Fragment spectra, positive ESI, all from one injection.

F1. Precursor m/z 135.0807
59.050:8[C3H7O+ (loss of C6H4)] 63.887:4 73.066:75 79.055:18[C6H7+ (loss of C3H4O)] 84.994:4 89.061:10 91.055:6[C7H7+ (loss of C2H4O)] 93.070:20[C7H9+ (loss of C2H2O)] 95.050:37[C6H7O+ (loss of C3H4)] 105.045:5 107.050:100[C7H7O+ (loss of C2H4)] 107.086:41[C8H11+ (loss of CO)] 135.081:46[C9H11O+ precursor]
Interpretation: Ion formula C9H11O+; adduct and structure open. Elutes at 17.2 min.

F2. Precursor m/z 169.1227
67.055:7[C5H7+] 69.071:5[C5H9+] 71.050:12[C4H7O+ (loss of C6H10O)] 79.055:7[C6H7+ (loss of C4H10O2)] 81.071:52[C6H9+ (loss of C4H8O2)] 85.029:6[C4H5O2+ (loss of C6H12)] 93.071:20[C7H9+ (loss of C3H8O2)] 95.086:29[C7H11+ (loss of C3H6O2)] 99.081:4[C6H11O+ (loss of C4H6O)] 105.070:7[C8H9+ (loss of C2H8O2)] 107.086:66[C8H11+ (loss of C2H6O2)] 109.029:24 109.065:100[C7H9O+ (loss of C3H8O)] 109.102:27[C8H13+ (loss of C2H4O2)] 111.045:33[C6H7O2+ (loss of C4H10)] 123.081:46[C8H11O+ (loss of C2H6O)] 123.117:26[C9H15+ (loss of CH2O2)] 126.032:8 127.039:5 127.076:5[C7H11O2+ (loss of C3H6)] 133.101:7[C10H13+ (loss of 2 H2O)] 141.055:60 141.092:4[C8H13O2+ (loss of C2H4)] 151.039:5 151.075:5 151.112:14[C10H15O+ (loss of H2O)] 169.123:8[C10H17O2+ precursor]
Interpretation: Likely formula C10H16O2 ([M+H]+, ion C10H17O2+). Elutes at 17.2 min.
Ranked candidates for C10H16O2 [M+H]+: diosphenol, CC1=C(O)C(=O)C(C(C)C)CC1 0.11; Geranic acid, CC(C)=CCCC(C)=CC(=O)O 0.05; Massoia lactone, CCCCCC1CC=CC(=O)O1 0.04; other 0.80

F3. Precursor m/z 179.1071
57.071:13[C4H9+] 57.918:10 59.050:15[C3H7O+] 80.029:9 81.071:14[C6H9+ (loss of C5H6O2)] 91.054:14[C7H7+ (loss of C4H8O2)] 95.086:46[C7H11+ (loss of C4H4O2)] 109.101:12[C8H13+ (loss of C3H2O2)] 119.086:57[C9H11+ (loss of C2H4O2)] 133.065:11[C9H9O+ (loss of C2H6O)] 137.060:96[C8H9O2+ (loss of C3H6)] 161.096:26[C11H13O+ (loss of H2O)] 179.107:100[C11H15O2+ precursor]
Interpretation: Ion formula C11H15O2+; adduct and structure open. Elutes at 17.2 min.

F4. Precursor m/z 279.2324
67.055:65[C5H7+] 69.071:8[C5H9+] 79.055:5[C6H7+] 81.071:97[C6H9+] 83.086:7[C6H11+] 93.070:9[C7H9+] 95.086:100[C7H11+] 97.102:4[C7H13+] 107.086:8[C8H11+] 109.102:36[C8H13+] 119.086:4[C9H11+] 121.102:11[C9H13+] 123.117:20[C9H15+] 131.086:6[C10H11+] 133.102:4[C10H13+] 135.117:9[C10H15+] 137.133:15[C10H17+] 147.117:5[C11H15+] 149.024:19 149.133:7[C11H17+] 151.148:4[C11H19+] 159.117:5 163.148:4[C12H19+] 173.133:10 279.233:7[C18H31O2+ precursor]
Interpretation: Ion formula C18H31O2+; adduct and structure open. Class: Fatty Acyls. Elutes at 17.3 min.

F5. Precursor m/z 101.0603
55.055:100[C4H7+ (loss of CH2O2)] 59.050:31[C3H7O+ (loss of C2H2O)] 59.061:8 60.045:8 83.050:91[C5H7O+ (loss of H2O)] 101.060:30[C5H9O2+ precursor]
Interpretation: Ion formula C5H9O2+; adduct and structure open. May be an in-source fragment. Elutes at 17.3 min.

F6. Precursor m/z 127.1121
50.026:5 57.034:11[C3H5O+ (loss of C5H10)] 57.071:13[C4H9+ (loss of C4H6O)] 67.055:38[C5H7+ (loss of C3H8O)] 69.071:9[C5H9+ (loss of C3H6O)] 71.050:23[C4H7O+ (loss of C4H8)] 79.055:9[C6H7+ (loss of C2H8O)] 81.034:12 81.071:100[C6H9+ (loss of C2H6O)] 85.066:34[C5H9O+ (loss of C3H6)] 95.102:7 99.081:9[C6H11O+ (loss of C2H4)] 109.065:40 109.102:60[C8H13+ (loss of H2O)] 127.112:10[C8H15O+ precursor]
Interpretation: Likely formula C8H14O ([M+H]+, ion C8H15O+). Elutes at 17.3 min.

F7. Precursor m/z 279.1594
57.071:5[C4H9+] 67.055:61[C5H7+] 69.071:8[C5H9+] 79.055:5[C6H7+] 81.071:100[C6H9+] 83.086:9[C6H11+] 93.071:8[C7H9+] 95.086:100[C7H11+] 97.102:4[C7H13+] 107.086:9[C8H11+] 109.102:39[C8H13+] 121.102:11[C9H13+] 123.117:25[C9H15+] 131.086:7[C10H11+] 133.102:5[C10H13+] 135.117:10[C10H15+] 137.133:23[C10H17+] 147.117:5[C11H15+] 149.024:23[C8H5O3+] 149.096:5[C10H13O+] 149.133:9[C11H17+] 151.149:7[C11H19+] 159.117:6[C12H15+] 161.133:4[C12H17+] 163.112:5[C11H15O+] 163.149:4[C12H19+] 173.133:16[C13H17+] 177.128:6[C12H17O+] 187.149:5[C14H19+ (loss of C2H4O4)] 191.144:4[C13H19O+ (loss of C3H4O3)] 195.139:5[C12H19O2+ (loss of C4H4O2)] 209.154:6[C13H21O2+ (loss of C3H2O2)] 223.170:5[C14H23O2+ (loss of C2O2)] 261.221:5
Interpretation: Likely formula C16H22O4 ([M+H]+, ion C16H23O4+). Elutes at 17.3 min.

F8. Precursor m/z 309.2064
57.034:18[C3H5O+] 67.055:36[C5H7+] 69.071:26[C5H9+] 79.055:12[C6H7+] 81.071:33[C6H9+] 83.086:10[C6H11+] 85.066:12[C5H9O+] 95.086:34[C7H11+] 107.086:9[C8H11+] 109.102:63[C8H13+] 119.086:21[C9H11+] 127.112:10[C8H15O+] 131.086:13[C10H11+] 133.101:11[C10H13+] 137.097:13[C9H13O+] 143.086:10[C11H11+] 145.101:19[C11H13+] 147.081:26[C10H11O+] 149.096:9[C10H13O+] 161.096:11[C11H13O+] 163.076:12[C10H11O2+] 165.091:100[C10H13O2+] 167.071:9[C9H11O3+] 171.117:18 177.091:9[C11H13O2+] 179.107:10[C11H15O2+] 181.086:9[C10H13O3+] 185.133:9 189.091:18 193.123:11[C12H17O2+] 203.107:11 227.180:41[C17H23+ (loss of CH6O4)] 245.191:26[C17H25O+ (loss of CH2O2 + H2O)] 255.175:18[C18H23O+ (loss of 3 H2O)] 273.186:40[C18H25O2+ (loss of 2 H2O)] 291.198:11[C18H27O3+ (loss of H2O)]
Interpretation: Ion formula C18H29O4+; adduct and structure open. Elutes at 17.3 min.

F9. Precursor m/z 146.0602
91.055:5[C7H7+ (loss of C2HNO)] 118.066:100[C8H8N+ (loss of CO)] 123.965:17 146.060:48[C9H8NO+ precursor]
Interpretation: Ion formula C9H8NO+; adduct and structure open. Elutes at 17.3 min.

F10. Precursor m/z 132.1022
86.097:100[C5H12N+ (loss of CH2O2)] 88.005:29 89.003:21 97.010:14 115.965:6
Interpretation: Likely formula C6H13NO2 ([M+H]+, ion C6H14NO2+). Elutes at 17.3 min.
Ranked candidates for C6H13NO2 [M+H]+: Leucine, CC(C)CC(N)C(=O)O 0.13; Isoleucine, CCC(C)C(N)C(=O)O 0.06; Norleucine, CCCCC(N)C(=O)O 0.04; other 0.77

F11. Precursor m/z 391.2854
71.086:6[C5H11+] 81.071:7[C6H9+] 93.071:5[C7H9+] 95.086:9[C7H11+] 105.070:8[C8H9+] 107.086:7[C8H11+] 109.102:5[C8H13+] 119.086:5[C9H11+] 121.102:5[C9H13+] 131.086:5[C10H11+] 133.102:8[C10H13+] 135.117:7[C10H15+] 145.102:8[C11H13+] 147.117:9[C11H15+] 149.024:34[C8H5O3+] 159.117:18[C12H15+] 161.133:8[C12H17+] 173.133:7[C13H17+] 175.148:6[C13H19+] 185.133:5[C14H17+] 193.123:5[C12H17O2+] 199.148:9[C15H19+] 209.133:4[C16H17+] 213.164:16[C16H21+] 215.180:5[C16H23+] 227.180:7[C17H23+] 241.196:8[C18H25+] 245.154:6[C16H21O2+] 247.170:7[C16H23O2+] 261.187:6[C17H25O2+] 273.185:5[C18H25O2+] 309.259:4[C23H33+ (loss of CH6O4)] 319.243:7[C24H31+ (loss of H8O4)] 337.253:18[C24H33O+ (loss of 3 H2O)] 355.264:100[C24H35O2+ (loss of 2 H2O)] 373.275:7[C24H37O3+ (loss of H2O)]
Interpretation: Likely formula C24H38O4 ([M+H]+, ion C24H39O4+). Class: Steroids and steroid derivatives. Elutes at 17.3 min.
Ranked candidates for C24H38O4 [M+H]+: CC(CCC(=O)O)C1CCC2C3CC(=O)C4CC(O)CCC4(C)C3CCC12C 0.09; 3beta,7beta-Dihydroxychol-5-en-24-oic Acid, CC(CCC(=O)O)C1CCC2C3C(O)C=C4CC(O)CCC4(C)C3CCC12C 0.05; other 0.86

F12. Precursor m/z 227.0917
57.071:11[C4H9+] 67.055:4[C5H7+] 69.071:19[C5H9+] 71.086:5[C5H11+] 81.070:9[C6H9+] 83.086:13[C6H11+] 85.066:13[C5H9O+] 93.070:9[C7H9+] 95.086:17[C7H11+] 97.102:11[C7H13+] 98.985:20 107.086:5[C8H11+] 109.102:11[C8H13+] 121.102:15[C9H13+] 123.081:10[C8H11O+] 131.086:5[C10H11+ (loss of CH4O5)] 135.117:12 149.096:4[C10H13O+ (loss of CH2O4)] 149.133:5 163.112:4 167.071:100[C9H11O3+ (loss of C2H4O2)] 167.107:8 177.056:10[C10H9O3+ (loss of CH6O2)] 191.107:18 191.180:5 209.118:14
Interpretation: Likely formula C11H14O5 ([M+H]+, ion C11H15O5+). Elutes at 17.3 min.

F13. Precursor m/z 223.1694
57.071:6[C4H9+] 67.055:25[C5H7+] 69.071:12[C5H9+] 79.055:49[C6H7+] 81.071:45[C6H9+] 93.071:100[C7H9+] 95.086:43[C7H11+] 97.066:8[C6H9O+] 107.050:6[C7H7O+] 107.086:70[C8H11+] 109.102:31[C8H13+] 111.081:27[C7H11O+] 117.071:7[C9H9+] 119.086:7[C9H11+] 121.065:6[C8H9O+] 121.102:42[C9H13+] 123.081:8[C8H11O+] 123.117:7[C9H15+] 131.086:24 135.081:33[C9H11O+ (loss of C5H12O)] 135.117:10[C10H15+ (loss of C4H8O2)] 137.097:6[C9H13O+ (loss of C5H10O)] 145.065:8 145.102:10[C11H13+ (loss of C3H10O2)] 149.024:95 149.096:30[C10H13O+ (loss of C4H10O)] 153.092:7[C9H13O2+ (loss of C5H10)] 153.879:6 159.118:7[C12H15+ (loss of C2H8O2)] 163.148:97[C12H19+ (loss of C2H4O2)] 165.091:7[C10H13O2+ (loss of C4H10)] 167.107:6[C10H15O2+ (loss of C4H8)] 177.055:32 187.149:25[C14H19+ (loss of 2 H2O)] 205.159:38[C14H21O+ (loss of H2O)] 223.170:26[C14H23O2+ precursor]
Interpretation: Ion formula C14H23O2+; adduct and structure open. Elutes at 17.3 min.

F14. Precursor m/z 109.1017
67.055:70[C5H7+ (loss of C3H6)] 79.055:14[C6H7+ (loss of C2H6)] 81.034:62 81.071:46[C6H9+ (loss of C2H4)] 87.005:7 92.050:7 109.102:100[C8H13+ precursor]
Interpretation: Ion formula C8H13+; adduct and structure open. Elutes at 17.3 min.

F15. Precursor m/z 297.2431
55.055:7[C4H7+] 57.071:35[C4H9+] 67.055:30[C5H7+] 69.071:30[C5H9+] 71.050:7[C4H7O+] 71.086:33[C5H11+] 79.055:13[C6H7+] 81.034:57[C5H5O+] 81.071:50[C6H9+] 83.050:9[C5H7O+] 83.086:34[C6H11+] 85.029:8[C4H5O2+] 85.066:7[C5H9O+] 85.102:18[C6H13+] 93.070:9[C7H9+] 95.050:100[C6H7O+] 95.086:93[C7H11+] 97.065:16[C6H9O+] 97.102:30[C7H13+] 99.045:15[C5H7O2+] 107.086:17[C8H11+] 109.065:18[C7H9O+] 109.102:57[C8H13+] 113.060:6[C6H9O2+] 121.102:31[C9H13+] 123.081:8[C8H11O+] 123.117:26[C9H15+] 125.060:6[C7H9O2+] 125.097:9[C8H13O+] 135.117:19[C10H15+] 137.096:7[C9H13O+] 139.076:24[C8H11O2+] 147.117:8[C11H15+] 203.180:7[C15H23+ (loss of C3H10O3)] 221.190:31[C15H25O+ (loss of C3H8O2)] 279.233:44[C18H31O2+ (loss of H2O)]
Interpretation: Ion formula C18H33O3+; adduct and structure open. Elutes at 17.3 min.

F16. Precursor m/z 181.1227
95.086:6[C7H11+ (loss of C4H6O2)] 107.086:15[C8H11+ (loss of C3H6O2)] 121.102:26[C9H13+ (loss of C2H4O2)] 123.081:100[C8H11O+ (loss of C3H6O)] 163.111:9 163.149:8 181.122:25[C11H17O2+ precursor]
Interpretation: Ion formula C11H17O2+; adduct and structure open. Elutes at 17.4 min.

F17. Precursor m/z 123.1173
56.966:11 67.055:49[C5H7+ (loss of C4H8)] 70.013:9 79.055:81[C6H7+ (loss of C3H8)] 81.071:100[C6H9+ (loss of C3H6)] 93.071:8[C7H9+ (loss of C2H6)] 95.050:75 95.086:16[C7H11+ (loss of C2H4)] 123.117:46[C9H15+ precursor]
Interpretation: Ion formula C9H15+; adduct and structure open. Elutes at 17.4 min.

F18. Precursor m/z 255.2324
55.055:25[C4H7+] 57.071:67[C4H9+] 67.055:36[C5H7+] 69.071:82[C5H9+] 71.050:11[C4H7O+] 71.086:49[C5H11+] 79.055:7[C6H7+] 81.071:86[C6H9+] 83.086:77[C6H11+] 85.065:18[C5H9O+] 85.102:30[C6H13+] 93.071:36[C7H9+] 95.086:100[C7H11+] 97.065:36[C6H9O+] 97.102:60[C7H13+] 99.081:9[C6H11O+] 101.060:10[C5H9O2+] 107.086:44[C8H11+] 109.102:69[C8H13+] 111.081:10[C7H11O+] 111.117:11[C8H15+] 113.097:8[C7H13O+] 121.102:75[C9H13+] 123.081:19[C8H11O+] 123.117:46[C9H15+] 125.096:11[C8H13O+] 135.117:72[C10H15+] 137.096:21[C9H13O+] 137.132:20[C10H17+] 139.112:9[C9H15O+] 149.133:38 163.148:32 179.107:18 219.212:35[C16H27+ (loss of 2 H2O)] 237.222:19[C16H29O+ (loss of H2O)] 255.231:34[C16H31O2+ precursor]
Interpretation: Ion formula C16H31O2+; adduct and structure open. Class: Fatty Acyls. Elutes at 17.4 min.

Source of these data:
Species: Mus musculus
Mass spectrometer: Q-Exactive
Study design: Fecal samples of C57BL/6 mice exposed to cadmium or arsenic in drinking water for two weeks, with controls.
Material: feces
Medium: drinking water
Time: 2 weeks exposure
Method: nanoLC Q-Exactive positive DDA
Strain: C57BL/6
Dataset: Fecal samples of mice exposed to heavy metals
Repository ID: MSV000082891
